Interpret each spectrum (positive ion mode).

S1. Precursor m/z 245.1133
{"mz": [70.0659,97.0290,120.0813,128.0711,179.0822,182.0818,191.0819,197.0920,199.1167,200.0922,209.0924,227.1030,228.0872,245.1127], "height": [100.0,3.0,4.5,13.0,6.9,15.5,3.4,9.4,8.0,34.0,4.6,8.4,29.4,39.8], "annotation": ["C4H8N+","","C8H10N+","C6H10NO2+","C9H11N2O2+","C9H12NO3+","","C9H13N2O3+","","C9H14NO4+","C10H13N2O3+","C10H15N2O4+","C10H14NO5+","precursor"]}
Assignment: Ion formula C10H17N2O5+; adduct and structure open. Class: Carboxylic acids and derivatives. (p = 1.00). Retention time: 2.0 min.

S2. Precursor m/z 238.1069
{"mz": [81.0342,84.0452,97.0291,109.0290,114.0556,126.0555,130.0501,142.0503,154.0503,164.0711,174.0558,192.0659,193.0696,210.0766], "height": [11.4,9.0,12.7,59.3,6.4,3.2,6.7,13.5,33.1,32.4,2.7,100.0,3.7,9.7], "annotation": ["C5H5O+","C4H6NO+","C5H5O2+","C6H5O2+","C5H8NO2+","","C5H8NO3+","C6H8NO3+","C7H8NO3+","C9H10NO2+","","C10H10NO3+","","C10H12NO4+"]}
Assignment: C12H16NO4+; most likely C12H15NO4 as [M+H]+. No structure assigned. (p = 0.74). Retention time: 2.0 min.

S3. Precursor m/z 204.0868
{"mz": [60.0453,69.0343,85.0292,97.0291,99.0447,109.0291,126.0556,127.0396,140.0711,144.0660,158.0817,168.0661,186.0768,204.0869], "height": [43.8,34.7,53.5,54.0,25.2,48.7,51.5,33.5,53.7,79.1,51.1,30.8,69.2,100.0], "annotation": ["C2H6NO+","C4H5O+","C4H5O2+","C5H5O2+","C5H7O2+","C6H5O2+","C6H8NO2+","C6H7O3+","C7H10NO2+","C6H10NO3+","C7H12NO3+","C8H10NO3+","C8H12NO4+","precursor"]}
Assignment: Ion formula C8H14NO5+; adduct and structure open. (p = 1.00). Retention time: 1.9 min.

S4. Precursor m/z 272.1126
{"mz": [69.0343,81.0342,85.0292,93.0553,96.0451,97.0292,110.0600,111.0448,127.0395,200.0917,237.0870,254.0652,254.1028,272.1126], "height": [3.8,3.0,3.8,3.4,6.5,9.1,3.4,15.7,3.0,3.7,3.6,5.8,7.9,100.0], "annotation": ["C4H5O+","C5H5O+","C4H5O2+","C3H9O3+","C5H6NO+","C5H5O2+","C6H8NO+","C6H7O2+","C6H7O3+","C9H14NO4+","","","C12H16NO5+","precursor"]}
Assignment: Ion formula C12H18NO6+; adduct and structure open. (p = 0.99). Retention time: 2.0 min.

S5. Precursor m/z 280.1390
{"mz": [72.0816,84.0815,97.0291,102.0920,118.0868,127.0395,130.0868,196.0970,198.1131,216.1239,234.1343,244.1188,262.1292,263.1321], "height": [15.4,2.8,3.1,3.5,26.5,6.4,29.1,4.4,8.8,59.8,16.7,67.9,100.0,3.1], "annotation": ["C4H10N+","","C5H5O2+","","C5H12NO2+","C6H7O3+","","C10H14NO3+","C10H16NO3+","C10H18NO4+","C10H20NO5+","C11H18NO5+","C11H20NO6+",""]}
Assignment: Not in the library, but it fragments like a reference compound (CC(C)CC(NC(C=O)C(O)C(O)C(O)CO)C(=O)O) offset by -14.0157 = -CH2. Ion C11H22NO7+, neutral C11H21NO7. The formula is firmer than the structure. Retention time: 1.9 min.

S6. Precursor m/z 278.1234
{"mz": [70.0659,116.0712,128.0712,214.1083,232.1188,242.1030,260.0853,260.1135,261.1168,278.1250], "height": [2.1,12.0,18.4,5.4,17.8,43.1,2.0,100.0,5.0,4.0], "annotation": ["","C5H10NO2+","C6H10NO2+","C10H16NO4+","C10H18NO5+","C11H16NO5+","","C11H18NO6+","","precursor"]}
Assignment: C11H20NO7+; most likely C11H19NO7 as [M+H]+. No structure assigned. Class: Carboxylic acids and derivatives. (p = 0.99). Retention time: 1.9 min.
Ranked candidates for C11H19NO7 [M+H]+: N-(1-Deoxy-1-fructosyl)proline, O=C(O)C1CCCN1CC1(O)OC(CO)C(O)C1O (0.27) | O=C(O)C1CCCN1CC1(O)OCC(O)C(O)C1O (0.16) | O=C(OCC1OC(O)C(O)C(O)C1O)C1CCCN1 (0.04) | O=CC(O)C(O)C(O)C(O)CN1CCCC1C(=O)O (in silico) (0.04) | none of these (0.49)

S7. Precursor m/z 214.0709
{"mz": [122.0606,150.0553,152.0710,154.0867,168.0659,168.1009,170.0455,178.0503,178.1062,186.0766,196.0609,196.0969,196.1167,214.0717], "height": [5.6,7.3,77.3,3.0,51.2,4.5,3.1,5.9,4.4,6.0,11.9,4.6,3.8,100.0], "annotation": ["C7H8NO+","C8H8NO2+","C8H10NO2+","","C8H10NO3+","","","C9H8NO3+","","C8H12NO4+","C9H10NO4+","","","precursor"]}
Assignment: C9H12NO5+; most likely C9H11NO5 as [M+H]+. No structure assigned. (p = 0.95). Retention time: 2.0 min.

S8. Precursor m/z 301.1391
{"mz": [70.0659,85.0292,97.0291,104.1077,105.1110,127.0401,128.0712,140.0347,182.0796,184.0741,185.0773,284.0768,284.1140,301.1421], "height": [31.2,19.2,15.1,29.7,20.6,13.2,17.8,100.0,18.2,34.5,27.7,14.2,13.4,30.5], "annotation": ["C4H8N+","C4H5O2+","C5H5O2+","C5H14NO+","","C6H7O3+","C6H10NO2+","C6H6NO3+","","C9H12O4+•","C4H13N2O6+","","C13H18NO6+","precursor"]}
Assignment: Formula only (level 4): C13H20N2O6, [M+H]+. Retention time: 2.0 min.

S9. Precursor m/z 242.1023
{"mz": [73.0292,81.0343,93.0554,97.0291,111.0448,114.0556,121.0654,144.0663,152.0709,162.0919,180.1025,196.0973,224.0924,242.1030], "height": [4.0,39.6,5.8,5.9,3.7,11.8,4.8,5.3,4.0,45.7,100.0,7.0,10.8,92.6], "annotation": ["C3H5O2+","C5H5O+","C3H9O3+","C5H5O2+","","C5H8NO2+","C8H9O+","C6H10NO3+","C8H10NO2+","C10H12NO+","C10H14NO2+","C10H14NO3+","C11H14NO4+","precursor"]}
Assignment: Ion formula C11H16NO5+; adduct and structure open. Class: Carboxylic acids and derivatives. (p = 1.00). Retention time: 2.0 min.

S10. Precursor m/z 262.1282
{"mz": [72.0816,84.0815,97.0291,118.0868,127.0395,130.0867,143.0582,161.0687,196.0973,198.1129,216.1237,234.1344,244.1187,262.1290], "height": [39.7,7.8,9.5,33.4,12.4,27.1,6.6,7.6,10.0,24.5,100.0,11.0,77.3,55.7], "annotation": ["C4H10N+","C5H10N+","C5H5O2+","C5H12NO2+","C6H7O3+","C6H12NO2+","","","C10H14NO3+","C10H16NO3+","C10H18NO4+","C10H20NO5+","C11H18NO5+","precursor"]}
Assignment: Ion formula C11H20NO6+; adduct and structure open. Class: Carboxylic acids and derivatives. (p = 1.00). Retention time: 2.0 min.

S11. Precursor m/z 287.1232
{"mz": [70.0659,85.0292,97.0291,108.0450,126.0555,126.0918,127.0394,144.0660,145.0501,241.1192,269.1147,270.0600,270.0986,287.1257], "height": [4.2,14.1,8.4,25.1,100.0,21.7,6.1,6.8,4.5,5.3,10.0,5.4,7.2,48.3], "annotation": ["C4H8N+","C4H5O2+","C5H5O2+","C6H6NO+","C6H8NO2+","C7H12NO+","C6H7O3+","C6H10NO3+","C6H9O4+","C11H17N2O4+","C12H17N2O5+","","C12H16NO6+","precursor"]}
Assignment: Ion formula C12H19N2O6+; adduct and structure open. (p = 1.00). Retention time: 2.0 min.

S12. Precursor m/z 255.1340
{"mz": [84.0452,97.0291,109.0291,114.0555,127.0395,130.0503,142.0504,177.1028,192.0660,195.1134,226.0718,237.1240,238.0715,255.1360], "height": [6.8,100.0,4.8,7.0,10.6,15.6,16.5,19.2,9.2,12.1,5.9,13.3,14.5,21.3], "annotation": ["C4H6NO+","C5H5O2+","C6H5O2+","C5H8NO2+","C6H7O3+","C5H8NO3+","C6H8NO3+","C10H13N2O+","C10H10NO3+","C10H15N2O2+","","C12H17N2O3+","","precursor"]}
Assignment: Ion formula C12H19N2O4+; adduct and structure open. (p = 0.97). Retention time: 2.0 min.

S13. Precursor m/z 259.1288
{"mz": [70.0660,81.0343,84.0452,97.0292,97.0767,116.0713,126.0918,128.0711,169.0977,196.0975,214.1081,232.1188,242.1032,259.1292], "height": [7.8,22.2,6.9,9.0,4.9,20.6,4.0,34.8,7.5,3.9,19.9,24.2,100.0,83.2], "annotation": ["C4H8N+","C5H5O+","C4H6NO+","C5H5O2+","C5H9N2+","C5H10NO2+","","C6H10NO2+","C8H13N2O2+","","C10H16NO4+","C10H18NO5+","C11H16NO5+","precursor"]}
Assignment: Ion formula C11H19N2O5+; adduct and structure open. (p = 1.00). Retention time: 1.9 min.

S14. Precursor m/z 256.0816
{"mz": [84.0452,97.0291,109.0290,114.0555,127.0395,130.0504,142.0504,180.0661,182.0978,192.0658,226.0716,228.1039,238.0716,256.0845], "height": [7.1,100.0,4.5,6.2,9.4,15.4,17.4,3.7,4.1,8.9,6.0,3.8,15.2,17.0], "annotation": ["C4H6NO+","C5H5O2+","C6H5O2+","C5H8NO2+","C6H7O3+","C5H8NO3+","C6H8NO3+","","","C10H10NO3+","C10H12NO5+","","C11H12NO5+","precursor"]}
Assignment: Ion formula C11H14NO6+; adduct and structure open. Class: Carboxylic acids and derivatives. (p = 0.99). Retention time: 1.9 min.

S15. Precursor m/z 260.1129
{"mz": [70.0660,81.0343,97.0291,98.9850,116.0712,127.0396,128.0711,196.0973,214.1079,224.0927,232.1189,242.1030,243.1063,260.1130], "height": [7.6,21.0,5.5,2.1,21.4,3.4,36.3,4.7,21.1,2.3,28.3,100.0,3.6,97.5], "annotation": ["C4H8N+","C5H5O+","C5H5O2+","","C5H10NO2+","","C6H10NO2+","C10H14NO3+","C10H16NO4+","","C10H18NO5+","C11H16NO5+","","precursor"]}
Assignment: Ion formula C11H18NO6+; adduct and structure open. Class: Carboxylic acids and derivatives. (p = 1.00). Retention time: 2.0 min.

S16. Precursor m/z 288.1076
{"mz": [70.0660,85.0292,97.0291,108.0450,117.0554,126.0555,127.0397,128.0712,144.0662,242.1018,270.0609,270.0990,270.1354,288.1099], "height": [5.5,13.2,8.9,25.9,4.2,100.0,5.9,5.3,8.2,4.5,4.1,9.7,5.4,70.6], "annotation": ["C4H8N+","C4H5O2+","C5H5O2+","C6H6NO+","C5H9O3+","C6H8NO2+","C6H7O3+","C6H10NO2+","C6H10NO3+","","","C12H16NO6+","","precursor"]}
Assignment: Ion formula C12H18NO7+; adduct and structure open. (p = 1.00). Retention time: 1.9 min.

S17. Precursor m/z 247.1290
{"mz": [72.0816,97.0291,98.9849,126.0919,138.0555,148.0610,156.0661,173.0219,183.0858,184.0611,201.0949,202.0718,229.0914,230.1040], "height": [100.0,57.7,22.9,31.3,26.9,35.0,9.2,10.8,18.0,21.3,40.5,50.9,40.9,9.1], "annotation": ["C4H10N+","C5H5O2+","","C7H12NO+","C7H8NO2+","C5H10NO4+","C7H10NO3+","","","C8H10NO4+","","C8H12NO5+","","C10H16NO5+"]}
Assignment: C10H19N2O5+; most likely C10H18N2O5 as [M+H]+. No structure assigned. Class: Carboxylic acids and derivatives. (p = 0.96). Retention time: 2.0 min.

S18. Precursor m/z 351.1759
{"mz": [84.0817,85.0292,97.0291,126.0920,128.0712,190.0718,232.0821,240.0876,252.0875,267.1347,279.1351,288.1092,297.1455,334.1134], "height": [24.9,9.3,10.9,51.9,15.2,16.2,13.1,11.6,12.3,100.0,9.4,28.0,14.0,10.0], "annotation": ["C5H10N+","C4H5O2+","C5H5O2+","C7H12NO+","C6H10NO2+","C7H12NO5+","C9H14NO6+","C11H14NO5+","C12H14NO5+","C13H19N2O4+","C14H19N2O4+","C12H18NO7+","C14H21N2O5+",""]}
Assignment: C14H27N2O8+; most likely C14H26N2O8 as [M+H]+. No structure assigned. (p = 0.96). Retention time: 2.0 min.

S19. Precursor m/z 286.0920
{"mz": [70.0658,85.0292,97.0292,124.0399,126.0920,142.0868,157.0079,186.0766,227.1042,250.0722,268.0833,268.1193,269.1172,286.0941], "height": [3.6,5.4,6.9,10.0,8.3,3.4,4.9,8.6,3.4,5.4,14.2,6.6,5.1,100.0], "annotation": ["C4H8N+","C4H5O2+","C5H5O2+","C6H6NO2+","C7H12NO+","C7H12NO2+","","C8H12NO4+","","C12H12NO5+","C12H14NO6+","","","precursor"]}
Assignment: Ion formula C12H16NO7+; adduct and structure open. (p = 0.99). Retention time: 1.9 min.

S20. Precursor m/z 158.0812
{"mz": [70.0659,84.0816,86.0608,88.0400,106.9926,112.0762,125.0032,130.0867,140.0347,140.0707,158.0816], "height": [2.4,21.0,4.3,7.9,17.2,92.4,7.0,9.0,9.7,2.0,100.0], "annotation": ["","C5H10N+","C4H8NO+","C3H6NO2+","","C6H10NO+","","C6H12NO2+","","","precursor"]}
Assignment: Ion formula C7H12NO3+; adduct and structure open. (p = 1.00). Retention time: 2.0 min.

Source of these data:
Source given for the study: cereal vinegar sediment (food)
Instrument: Q Exactive HF-X
Material: cereal vinegar sediment
Extract: 80% methanol
Method: positive mode, HSS T3, Q Exactive HF-X
Project: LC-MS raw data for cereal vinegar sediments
